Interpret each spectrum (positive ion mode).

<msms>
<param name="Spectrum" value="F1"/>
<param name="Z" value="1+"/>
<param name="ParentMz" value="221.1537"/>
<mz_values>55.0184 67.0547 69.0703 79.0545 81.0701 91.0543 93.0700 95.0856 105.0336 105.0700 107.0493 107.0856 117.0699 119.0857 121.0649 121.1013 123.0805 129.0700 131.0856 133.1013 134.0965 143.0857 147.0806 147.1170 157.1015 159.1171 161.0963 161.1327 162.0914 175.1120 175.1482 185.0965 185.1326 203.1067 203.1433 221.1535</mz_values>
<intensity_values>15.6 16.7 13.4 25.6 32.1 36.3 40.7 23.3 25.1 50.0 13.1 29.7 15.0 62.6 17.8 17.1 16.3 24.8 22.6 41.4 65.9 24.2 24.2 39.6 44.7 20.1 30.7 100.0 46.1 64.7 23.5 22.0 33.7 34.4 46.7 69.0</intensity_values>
<label>"C3H3O+ loss of C11H18O" "C5H7+ loss of C9H14O2" "C5H9+ loss of C9H12O2" "C6H7+ loss of C8H14O2" "C6H9+ loss of C8H12O2" "C7H7+ loss of C7H14O2" "C7H9+ loss of C7H12O2" "C7H11+ loss of C7H10O2" "C7H5O+ loss of C7H16O" "C8H9+ loss of C6H12O2" "C7H7O+ loss of C7H14O" "C8H11+ loss of C6H10O2" "C9H9+ loss of C5H12O2" "C9H11+ loss of C5H10O2" "C8H9O+ loss of C6H12O" "" "C8H11O+ loss of C6H10O" "" "C10H11+ loss of C4H10O2" "" "" "C11H11+ loss of C3H10O2" "C10H11O+ loss of C4H10O" "C11H15+ loss of C3H6O2" "C12H13+ loss of C2H8O2" "C12H15+ loss of C2H6O2" "C11H13O+ loss of C3H8O" "C12H17+ loss of C2H4O2" "" "C12H15O+ loss of C2H6O" "C13H19+ loss of CH2O2" "" "C14H17+ loss of 2 H2O" "" "C14H19O+ loss of H2O" "C14H21O2+ precursor"</label>
</msms>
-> Ion formula C14H21O2+; adduct and structure open. Elutes at 2.5 min.

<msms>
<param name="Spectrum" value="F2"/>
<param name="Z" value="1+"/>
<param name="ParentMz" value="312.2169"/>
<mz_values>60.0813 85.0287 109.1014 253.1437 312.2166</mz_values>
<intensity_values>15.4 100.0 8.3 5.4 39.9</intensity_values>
<label>"C3H10N+" "C4H5O2+" "C8H13+" "C14H21O4+ loss of C3H9N" "C17H30NO4+ precursor"</label>
</msms>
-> [M+H]+ of CAR 10:2, C17H29NO4 (rule-based lipid annotation). Elutes at 2.5 min.

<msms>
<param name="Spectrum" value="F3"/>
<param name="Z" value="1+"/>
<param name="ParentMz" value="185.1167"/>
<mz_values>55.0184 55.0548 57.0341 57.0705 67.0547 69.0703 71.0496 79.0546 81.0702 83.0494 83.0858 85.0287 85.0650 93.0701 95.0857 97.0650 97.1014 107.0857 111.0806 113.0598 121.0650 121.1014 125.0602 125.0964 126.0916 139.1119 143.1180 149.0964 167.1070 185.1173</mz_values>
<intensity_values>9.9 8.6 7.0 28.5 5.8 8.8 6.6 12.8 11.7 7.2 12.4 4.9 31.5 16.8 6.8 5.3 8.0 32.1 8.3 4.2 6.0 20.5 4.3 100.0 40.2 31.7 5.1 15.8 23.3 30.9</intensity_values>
<label>"C3H3O+ loss of C7H14O2" "C4H7+ loss of C6H10O3" "C3H5O+ loss of C7H12O2" "C4H9+ loss of C6H8O3" "C5H7+ loss of C5H10O3" "C5H9+ loss of C5H8O3" "C4H7O+ loss of C6H10O2" "C6H7+ loss of C4H10O3" "C6H9+ loss of C4H8O3" "C5H7O+ loss of C5H10O2" "C6H11+ loss of C4H6O3" "C4H5O2+ loss of C6H12O" "C5H9O+ loss of C5H8O2" "C7H9+ loss of C3H8O3" "C7H11+ loss of C3H6O3" "C6H9O+ loss of C4H8O2" "C7H13+ loss of C3H4O3" "C8H11+ loss of C2H6O3" "C7H11O+ loss of C3H6O2" "C6H9O2+ loss of C4H8O" "C8H9O+ loss of C2H8O2" "" "C7H9O2+ loss of C3H8O" "C8H13O+ loss of C2H4O2" "" "C9H15O+ loss of CH2O2" "" "C10H13O+ loss of 2 H2O" "C10H15O2+ loss of H2O" "C10H17O3+ precursor"</label>
</msms>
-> Ion formula C10H17O3+; adduct and structure open. Elutes at 2.5 min.

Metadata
Species: Homo sapiens
Instrument: Q Exactive
Study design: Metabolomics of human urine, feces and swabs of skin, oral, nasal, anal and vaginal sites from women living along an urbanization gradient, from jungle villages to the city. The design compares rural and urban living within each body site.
Sample: extract: methanol; method: C18 positive ESI, Q Exactive; clinical group: healthy; material: urine
Title: Amerindians UrbanizationGradient
Repository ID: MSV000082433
